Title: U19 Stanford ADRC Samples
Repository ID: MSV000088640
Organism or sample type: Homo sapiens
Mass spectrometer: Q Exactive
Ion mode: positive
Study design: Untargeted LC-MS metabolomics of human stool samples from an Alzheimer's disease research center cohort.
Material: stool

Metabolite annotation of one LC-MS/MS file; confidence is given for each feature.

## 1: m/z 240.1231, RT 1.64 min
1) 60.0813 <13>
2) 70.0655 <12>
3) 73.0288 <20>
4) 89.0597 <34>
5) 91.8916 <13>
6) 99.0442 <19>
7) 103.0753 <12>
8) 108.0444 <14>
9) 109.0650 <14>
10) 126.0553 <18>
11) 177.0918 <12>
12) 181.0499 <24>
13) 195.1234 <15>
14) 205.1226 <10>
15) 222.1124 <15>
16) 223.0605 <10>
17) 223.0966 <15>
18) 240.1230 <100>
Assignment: Assigned ions: 181.0499 C9H9O4+, 89.0597 C4H9O2+. Tentative composition C12H18NO4+.

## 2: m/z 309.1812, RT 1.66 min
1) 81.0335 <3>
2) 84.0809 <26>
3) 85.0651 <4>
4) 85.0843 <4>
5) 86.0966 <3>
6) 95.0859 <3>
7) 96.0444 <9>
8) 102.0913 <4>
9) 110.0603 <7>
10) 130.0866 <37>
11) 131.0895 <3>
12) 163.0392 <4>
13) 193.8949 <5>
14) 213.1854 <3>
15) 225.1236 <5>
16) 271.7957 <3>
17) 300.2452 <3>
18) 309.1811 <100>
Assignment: Fragments: 130.0866 C6H12NO2+, 84.0809 C5H10N+. Ion formula C16H25N2O4+; adduct and structure open.

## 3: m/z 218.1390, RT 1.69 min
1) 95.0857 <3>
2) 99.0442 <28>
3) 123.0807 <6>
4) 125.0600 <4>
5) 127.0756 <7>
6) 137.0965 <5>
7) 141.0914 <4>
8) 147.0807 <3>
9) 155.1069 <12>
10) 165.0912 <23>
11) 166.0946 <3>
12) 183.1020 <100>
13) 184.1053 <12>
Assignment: Assigned ions: 183.1020 C10H15O3+, 99.0442 C5H7O2+. C10H20NO4+; most likely C10H16O4 as [M+NH4]+. No structure assigned.
Candidates for C10H16O4 [M+NH4]+, with the chance of each: 6,9-dioxo-decanoic acid, CC(=O)CCC(=O)CCCCC(=O)O 0.18; none of these 0.82

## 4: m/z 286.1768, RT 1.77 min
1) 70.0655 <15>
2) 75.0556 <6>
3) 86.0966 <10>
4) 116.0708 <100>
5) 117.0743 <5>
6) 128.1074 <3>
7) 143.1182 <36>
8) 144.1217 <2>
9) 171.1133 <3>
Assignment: Assigned ions: 143.1182 C7H15N2O+, 116.0708 C5H10NO2+. C13H24N3O4+; most likely C13H23N3O4 as [M+H]+. No structure assigned. Class: Carboxylic acids and derivatives.
Candidates for C13H23N3O4 [M+H]+, with the chance of each: Ala-Val-Pro, CC(N)C(=O)NC(C(=O)N1CCCC1C(=O)O)C(C)C 0.51; Val-Ala-Pro, CC(NC(=O)C(N)C(C)C)C(=O)N1CCCC1C(=O)O 0.04; CC(C)CC(N)C(=O)NCC(=O)N1CCCC1C(=O)O 0.04; none of these 0.41

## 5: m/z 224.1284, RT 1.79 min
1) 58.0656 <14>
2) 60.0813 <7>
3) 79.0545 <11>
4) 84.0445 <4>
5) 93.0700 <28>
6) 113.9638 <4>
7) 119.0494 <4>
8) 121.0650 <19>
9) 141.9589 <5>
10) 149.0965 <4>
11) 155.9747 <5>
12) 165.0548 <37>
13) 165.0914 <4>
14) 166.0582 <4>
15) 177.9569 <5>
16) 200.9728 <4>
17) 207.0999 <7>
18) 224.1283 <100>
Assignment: Main product ions: 165.0548 C9H9O3+, 121.0650 C8H9O+, 93.0700 C7H9+. Ion formula C12H18NO3+; adduct and structure open.

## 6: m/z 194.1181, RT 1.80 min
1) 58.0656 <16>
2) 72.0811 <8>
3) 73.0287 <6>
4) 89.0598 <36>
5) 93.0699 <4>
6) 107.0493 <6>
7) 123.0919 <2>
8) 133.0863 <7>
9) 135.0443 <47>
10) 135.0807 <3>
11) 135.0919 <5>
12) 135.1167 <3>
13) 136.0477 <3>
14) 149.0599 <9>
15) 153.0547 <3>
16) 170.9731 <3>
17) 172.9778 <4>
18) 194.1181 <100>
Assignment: Main product ions: 135.0443 C8H7O2+, 58.0656 C3H8N+. Ion formula C11H16NO2+; adduct and structure open.
Candidates, with the chance of each: (3-carboxyphenyl)methyl-trimethylazanium, C[N+](C)(C)Cc1cccc(C(=O)O)c1 as [M]+ 0.22; (4-carboxyphenyl)methyl-trimethylazanium, C[N+](C)(C)Cc1ccc(C(=O)O)cc1 as [M]+ 0.17; 1,3-Benzodioxolylbutanamine, CCC(N)Cc1ccc2c(c1)OCO2 as [M+H]+ 0.11; C[N+](C)(C)CC(=O)c1ccc(O)cc1 as [M]+ (in silico) 0.03; none of these 0.47

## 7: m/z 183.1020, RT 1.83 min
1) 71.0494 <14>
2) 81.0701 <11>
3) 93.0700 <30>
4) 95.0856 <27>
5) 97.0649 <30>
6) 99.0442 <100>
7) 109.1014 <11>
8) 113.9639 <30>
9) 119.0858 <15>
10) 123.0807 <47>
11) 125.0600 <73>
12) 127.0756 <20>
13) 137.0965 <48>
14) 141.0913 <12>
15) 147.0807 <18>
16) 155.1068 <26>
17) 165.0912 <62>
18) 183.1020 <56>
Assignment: Fragments: 165.0912 C10H13O2+, 137.0965 C9H13O+, 125.0600 C7H9O2+, 123.0807 C8H11O+, 99.0442 C5H7O2+, 93.0700 C7H9+. Ion formula C10H15O3+; adduct and structure open.

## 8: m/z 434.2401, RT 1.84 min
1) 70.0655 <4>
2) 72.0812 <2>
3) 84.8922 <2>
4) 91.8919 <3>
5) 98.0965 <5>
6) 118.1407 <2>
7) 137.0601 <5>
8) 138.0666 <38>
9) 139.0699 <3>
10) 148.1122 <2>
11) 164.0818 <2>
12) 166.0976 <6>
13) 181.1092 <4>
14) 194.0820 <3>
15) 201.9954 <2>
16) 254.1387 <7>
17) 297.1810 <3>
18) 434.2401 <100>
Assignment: Assigned ions: 254.1387 C13H20NO4+, 166.0976 C8H12N3O+, 138.0666 C6H8N3O+, 137.0601 C8H9O2+. C21H32N5O5+; most likely C21H31N5O5 as [M+H]+. No structure assigned. Class: Diazinanes.
Candidates for C21H31N5O5 [M+H]+, with the chance of each: O=C1CC2(CCC(O)C2)C(O)C(=O)N1CCCCN1CCN(c2ncc(O)cn2)CC1 (in silico) 0.11; none of these 0.89

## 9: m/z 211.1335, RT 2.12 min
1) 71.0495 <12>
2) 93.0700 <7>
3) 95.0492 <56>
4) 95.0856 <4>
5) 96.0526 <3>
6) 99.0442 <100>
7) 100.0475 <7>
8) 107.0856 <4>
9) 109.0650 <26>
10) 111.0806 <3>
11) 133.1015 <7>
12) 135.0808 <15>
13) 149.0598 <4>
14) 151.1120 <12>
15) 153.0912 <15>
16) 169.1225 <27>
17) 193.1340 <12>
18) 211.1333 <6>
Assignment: Main product ions: 169.1225 C10H17O2+, 153.0912 C9H13O2+, 135.0808 C9H11O+, 109.0650 C7H9O+, 99.0442 C5H7O2+, 95.0492 C6H7O+. Ion formula C12H19O3+; adduct and structure open.

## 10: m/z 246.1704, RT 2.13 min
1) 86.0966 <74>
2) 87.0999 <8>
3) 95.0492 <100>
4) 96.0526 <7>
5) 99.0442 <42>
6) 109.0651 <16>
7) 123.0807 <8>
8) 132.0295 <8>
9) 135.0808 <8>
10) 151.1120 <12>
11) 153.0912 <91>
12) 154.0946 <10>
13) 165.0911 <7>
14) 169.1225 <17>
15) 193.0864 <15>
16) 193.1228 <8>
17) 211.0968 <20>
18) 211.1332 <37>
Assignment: Assigned ions: 211.1332 C12H19O3+, 169.1225 C10H17O2+, 153.0912 C9H13O2+, 109.0651 C7H9O+, 99.0442 C5H7O2+, 95.0492 C6H7O+. Ion formula C12H24NO4+; adduct and structure open.

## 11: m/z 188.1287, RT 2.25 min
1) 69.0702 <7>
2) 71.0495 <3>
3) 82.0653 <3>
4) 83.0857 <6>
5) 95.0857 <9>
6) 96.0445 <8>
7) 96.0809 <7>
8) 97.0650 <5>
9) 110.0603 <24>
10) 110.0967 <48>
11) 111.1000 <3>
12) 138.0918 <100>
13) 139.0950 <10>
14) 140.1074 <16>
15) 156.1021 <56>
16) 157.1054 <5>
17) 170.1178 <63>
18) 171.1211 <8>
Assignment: Assigned ions: 170.1178 C9H16NO2+, 156.1021 C8H14NO2+, 140.1074 C8H14NO+, 138.0918 C8H12NO+, 110.0967 C7H12N+, 110.0603 C6H8NO+. Ion formula C9H18NO3+; adduct and structure open.

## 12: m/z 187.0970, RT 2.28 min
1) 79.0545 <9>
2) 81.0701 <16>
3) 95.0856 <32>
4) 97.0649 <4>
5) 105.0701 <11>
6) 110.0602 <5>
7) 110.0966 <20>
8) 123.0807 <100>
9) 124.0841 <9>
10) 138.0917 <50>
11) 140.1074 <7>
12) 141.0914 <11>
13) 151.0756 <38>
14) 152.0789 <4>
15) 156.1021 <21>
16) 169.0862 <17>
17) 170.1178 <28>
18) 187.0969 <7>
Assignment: Assigned ions: 169.0862 C9H13O3+, 151.0756 C9H11O2+, 141.0914 C8H13O2+, 123.0807 C8H11O+, 95.0856 C7H11+, 81.0701 C6H9+. C9H15O4+; most likely C9H14O4 as [M+H]+. No structure assigned.

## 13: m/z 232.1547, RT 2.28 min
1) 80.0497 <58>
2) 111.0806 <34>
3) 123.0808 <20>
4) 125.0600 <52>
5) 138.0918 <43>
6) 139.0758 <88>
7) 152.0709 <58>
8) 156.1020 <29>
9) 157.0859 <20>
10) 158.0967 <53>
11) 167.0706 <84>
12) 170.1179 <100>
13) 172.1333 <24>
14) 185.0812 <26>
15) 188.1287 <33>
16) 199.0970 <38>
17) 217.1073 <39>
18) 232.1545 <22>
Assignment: Main product ions: 170.1179 C9H16NO2+, 152.0709 C8H10NO2+, 139.0758 C8H11O2+, 125.0600 C7H9O2+. Ion formula C11H22NO4+; adduct and structure open.

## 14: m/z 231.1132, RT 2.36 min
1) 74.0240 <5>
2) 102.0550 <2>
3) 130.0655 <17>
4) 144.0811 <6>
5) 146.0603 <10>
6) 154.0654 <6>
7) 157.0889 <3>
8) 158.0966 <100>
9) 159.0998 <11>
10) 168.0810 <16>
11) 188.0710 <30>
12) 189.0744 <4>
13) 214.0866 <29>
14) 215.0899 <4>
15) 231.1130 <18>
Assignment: The precursor loses H3N (ammonia) to 214.0866. Diagnostic: 130.0655 indolylmethyl (quinolinium). [M+H]+, C13H14N2O2, c12[nH]c3ccccc3c1CC(C(=O)O)NC2C, Tetrahydroharman-3-carboxylic acid [level 2]. (Alkaloids and derivatives / Harmala alkaloids)

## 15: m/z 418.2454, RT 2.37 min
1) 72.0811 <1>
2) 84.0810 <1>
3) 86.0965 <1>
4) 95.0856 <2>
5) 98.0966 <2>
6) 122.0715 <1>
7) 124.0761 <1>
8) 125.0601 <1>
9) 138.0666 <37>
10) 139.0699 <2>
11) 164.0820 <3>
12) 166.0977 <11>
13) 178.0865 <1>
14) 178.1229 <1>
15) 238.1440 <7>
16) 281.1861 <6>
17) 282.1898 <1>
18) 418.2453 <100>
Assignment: Fragment formulas: 281.1861 C15H25N2O3+, 238.1440 C13H20NO3+, 166.0977 C8H12N3O+, 164.0820 C8H10N3O+, 138.0666 C6H8N3O+, 95.0856 C7H11+. C21H32N5O4+; most likely C21H31N5O4 as [M+H]+. No structure assigned.
Candidates for C21H31N5O4 [M+H]+, with the chance of each: O=C1CC2(CCCC2)C(O)C(=O)N1CCCCN1CCN(c2ncc(O)cn2)CC1 0.39; O=C1CC2(CCCC2)C(C(=O)NCCCCN2CCN(c3ncc(O)cn3)CC2)O1 (in silico) 0.07; none of these 0.54

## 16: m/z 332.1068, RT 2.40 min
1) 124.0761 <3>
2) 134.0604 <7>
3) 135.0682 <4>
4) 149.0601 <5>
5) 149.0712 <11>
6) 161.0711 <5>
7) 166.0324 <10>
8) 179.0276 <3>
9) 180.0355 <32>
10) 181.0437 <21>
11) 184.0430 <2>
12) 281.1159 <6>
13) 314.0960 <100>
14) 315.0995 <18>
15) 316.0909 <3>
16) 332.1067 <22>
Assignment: Peaks explained: 314.0960 C16H16N3O2S+, 181.0437 C8H9N2OS+. C16H18N3O3S+; most likely C16H17N3O3S as [M+H]+. No structure assigned.
Candidates for C16H17N3O3S [M+H]+, with the chance of each: COc1ccc2nc(SCc3[nH]cc(C)c(=O)c3CO)[nH]c2c1 (in silico) 0.16; COc1ccc2nc(S(=O)Cc3[nH]cc(C)c(=O)c3C)[nH]c2c1 0.05; none of these 0.79

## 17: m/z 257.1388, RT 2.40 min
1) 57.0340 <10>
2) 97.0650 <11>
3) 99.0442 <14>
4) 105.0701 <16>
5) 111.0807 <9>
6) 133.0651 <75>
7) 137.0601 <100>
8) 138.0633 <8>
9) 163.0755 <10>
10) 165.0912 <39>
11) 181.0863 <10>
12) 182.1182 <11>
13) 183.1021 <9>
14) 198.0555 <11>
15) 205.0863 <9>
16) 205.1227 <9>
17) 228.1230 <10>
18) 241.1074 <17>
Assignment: Main product ions: 165.0912 C10H13O2+, 137.0601 C8H9O2+, 133.0651 C9H9O+. C13H21O5+; most likely C13H20O5 as [M+H]+. No structure assigned.
Candidates for C13H20O5 [M+H]+, with the chance of each: 2-[4-(3-Hydroxypropyl)-2-methoxyphenoxy]-1,3-propanediol, COc1cc(CCCO)ccc1OC(CO)CO 0.17; none of these 0.83

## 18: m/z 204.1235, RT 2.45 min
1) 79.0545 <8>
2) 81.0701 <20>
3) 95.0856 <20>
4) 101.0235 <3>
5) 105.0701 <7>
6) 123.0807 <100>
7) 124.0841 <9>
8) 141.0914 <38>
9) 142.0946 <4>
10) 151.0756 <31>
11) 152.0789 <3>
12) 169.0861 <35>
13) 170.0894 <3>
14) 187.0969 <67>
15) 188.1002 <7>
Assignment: Main product ions: 187.0969 C9H15O4+, 169.0861 C9H13O3+, 151.0756 C9H11O2+, 141.0914 C8H13O2+, 123.0807 C8H11O+, 81.0701 C6H9+. Ion formula C9H18NO4+; adduct and structure open.

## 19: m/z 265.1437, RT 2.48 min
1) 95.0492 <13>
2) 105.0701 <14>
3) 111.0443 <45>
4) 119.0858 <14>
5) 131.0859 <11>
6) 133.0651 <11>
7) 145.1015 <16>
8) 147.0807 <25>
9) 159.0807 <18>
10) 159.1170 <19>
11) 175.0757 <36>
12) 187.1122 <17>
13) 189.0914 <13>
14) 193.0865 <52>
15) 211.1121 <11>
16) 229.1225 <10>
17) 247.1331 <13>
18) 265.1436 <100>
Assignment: Peaks explained: 193.0865 C11H13O3+, 111.0443 C6H7O2+. Ion formula C15H21O4+; adduct and structure open.

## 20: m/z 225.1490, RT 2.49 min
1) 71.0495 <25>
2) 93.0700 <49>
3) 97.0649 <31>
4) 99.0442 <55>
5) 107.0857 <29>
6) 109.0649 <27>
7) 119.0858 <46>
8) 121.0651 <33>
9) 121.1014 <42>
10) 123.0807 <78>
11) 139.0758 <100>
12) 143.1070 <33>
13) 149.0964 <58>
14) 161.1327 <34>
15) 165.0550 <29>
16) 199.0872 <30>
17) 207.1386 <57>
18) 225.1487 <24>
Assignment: Peaks explained: 139.0758 C8H11O2+, 123.0807 C8H11O+. Ion formula C13H21O3+; adduct and structure open.

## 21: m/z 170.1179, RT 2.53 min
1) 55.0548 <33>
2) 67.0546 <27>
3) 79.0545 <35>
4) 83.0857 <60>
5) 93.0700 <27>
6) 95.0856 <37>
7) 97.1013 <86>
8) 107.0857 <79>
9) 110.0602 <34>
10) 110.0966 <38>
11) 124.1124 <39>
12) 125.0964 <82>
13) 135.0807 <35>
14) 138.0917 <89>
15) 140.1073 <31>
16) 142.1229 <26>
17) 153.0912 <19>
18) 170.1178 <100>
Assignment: Fragment formulas: 138.0917 C8H12NO+, 125.0964 C8H13O+, 97.1013 C7H13+. Ion formula C9H16NO2+; adduct and structure open.

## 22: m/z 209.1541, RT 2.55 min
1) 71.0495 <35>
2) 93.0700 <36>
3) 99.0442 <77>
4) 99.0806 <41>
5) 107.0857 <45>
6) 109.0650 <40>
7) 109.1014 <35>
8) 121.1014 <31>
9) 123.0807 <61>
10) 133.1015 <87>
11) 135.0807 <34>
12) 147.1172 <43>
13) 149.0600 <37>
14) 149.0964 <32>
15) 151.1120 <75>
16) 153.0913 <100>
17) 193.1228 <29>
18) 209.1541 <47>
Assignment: Main product ions: 153.0913 C9H13O2+, 151.1120 C10H15O+, 133.1015 C10H13+, 99.0442 C5H7O2+. Ion formula C13H21O2+; adduct and structure open.

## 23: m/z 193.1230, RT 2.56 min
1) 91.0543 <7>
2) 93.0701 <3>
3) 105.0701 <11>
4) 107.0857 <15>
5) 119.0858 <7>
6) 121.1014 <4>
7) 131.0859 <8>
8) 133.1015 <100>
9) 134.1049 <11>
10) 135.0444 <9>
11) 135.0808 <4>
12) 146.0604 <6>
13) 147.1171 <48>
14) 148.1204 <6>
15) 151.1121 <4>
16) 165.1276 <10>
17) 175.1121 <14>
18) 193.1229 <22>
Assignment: Assigned ions: 147.1171 C11H15+, 133.1015 C10H13+. Ion formula C12H17O2+; adduct and structure open.

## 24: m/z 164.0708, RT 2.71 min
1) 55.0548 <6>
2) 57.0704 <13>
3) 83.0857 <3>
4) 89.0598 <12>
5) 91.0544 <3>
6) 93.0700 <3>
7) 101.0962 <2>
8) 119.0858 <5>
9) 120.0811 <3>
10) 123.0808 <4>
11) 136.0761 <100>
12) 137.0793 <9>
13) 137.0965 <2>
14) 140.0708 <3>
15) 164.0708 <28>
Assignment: Assigned ions: 136.0761 C8H10NO+, 55.0548 C4H7+. Ion formula C9H10NO2+; adduct and structure open.

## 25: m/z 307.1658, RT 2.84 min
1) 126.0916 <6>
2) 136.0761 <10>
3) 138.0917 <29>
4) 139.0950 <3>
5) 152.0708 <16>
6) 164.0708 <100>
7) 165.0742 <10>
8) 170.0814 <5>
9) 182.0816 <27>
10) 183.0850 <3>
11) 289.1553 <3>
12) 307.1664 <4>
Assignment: Assigned ions: 182.0816 C9H12NO3+, 164.0708 C9H10NO2+, 138.0917 C8H12NO+. Ion formula C16H23N2O4+; adduct and structure open.

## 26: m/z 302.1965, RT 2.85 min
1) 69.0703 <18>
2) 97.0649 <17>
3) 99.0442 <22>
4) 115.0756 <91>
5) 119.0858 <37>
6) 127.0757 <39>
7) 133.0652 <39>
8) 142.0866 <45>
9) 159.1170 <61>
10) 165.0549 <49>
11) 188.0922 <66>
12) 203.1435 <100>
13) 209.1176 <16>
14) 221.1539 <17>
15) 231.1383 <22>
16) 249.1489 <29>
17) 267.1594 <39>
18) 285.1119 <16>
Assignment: Peaks explained: 203.1435 C14H19O+, 188.0922 C8H14NO4+, 159.1170 C12H15+, 115.0756 C6H11O2+. Ion formula C15H28NO5+; adduct and structure open.

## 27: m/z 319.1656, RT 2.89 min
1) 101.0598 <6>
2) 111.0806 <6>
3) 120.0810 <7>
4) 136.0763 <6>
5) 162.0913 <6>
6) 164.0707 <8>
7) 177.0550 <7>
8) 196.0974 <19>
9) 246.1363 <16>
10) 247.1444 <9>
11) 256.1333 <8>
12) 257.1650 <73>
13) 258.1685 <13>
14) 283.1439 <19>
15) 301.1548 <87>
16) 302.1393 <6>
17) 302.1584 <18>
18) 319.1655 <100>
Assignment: Assigned ions: 301.1548 C17H21N2O3+, 283.1439 C17H19N2O2+, 257.1650 C16H21N2O+. C17H23N2O4+; most likely C17H22N2O4 as [M+H]+. No structure assigned.

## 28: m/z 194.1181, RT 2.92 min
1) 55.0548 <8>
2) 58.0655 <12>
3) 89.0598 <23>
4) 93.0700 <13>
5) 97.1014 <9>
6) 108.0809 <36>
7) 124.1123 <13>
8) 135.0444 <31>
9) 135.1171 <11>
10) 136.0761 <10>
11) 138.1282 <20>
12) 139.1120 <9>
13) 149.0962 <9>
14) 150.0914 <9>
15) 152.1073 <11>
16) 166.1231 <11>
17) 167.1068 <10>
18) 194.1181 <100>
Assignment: Assigned ions: 138.1282 C9H16N+, 135.0444 C8H7O2+, 108.0809 C7H10N+. Ion formula C11H16NO2+; adduct and structure open.

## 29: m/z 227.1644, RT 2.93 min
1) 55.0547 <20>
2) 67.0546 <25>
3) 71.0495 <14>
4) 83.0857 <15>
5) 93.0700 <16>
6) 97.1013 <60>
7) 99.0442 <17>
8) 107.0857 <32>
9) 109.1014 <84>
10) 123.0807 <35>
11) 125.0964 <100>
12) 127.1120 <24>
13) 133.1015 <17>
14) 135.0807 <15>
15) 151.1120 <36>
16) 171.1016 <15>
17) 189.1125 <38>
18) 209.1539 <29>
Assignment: Ion formula C13H23O3+; adduct and structure open.
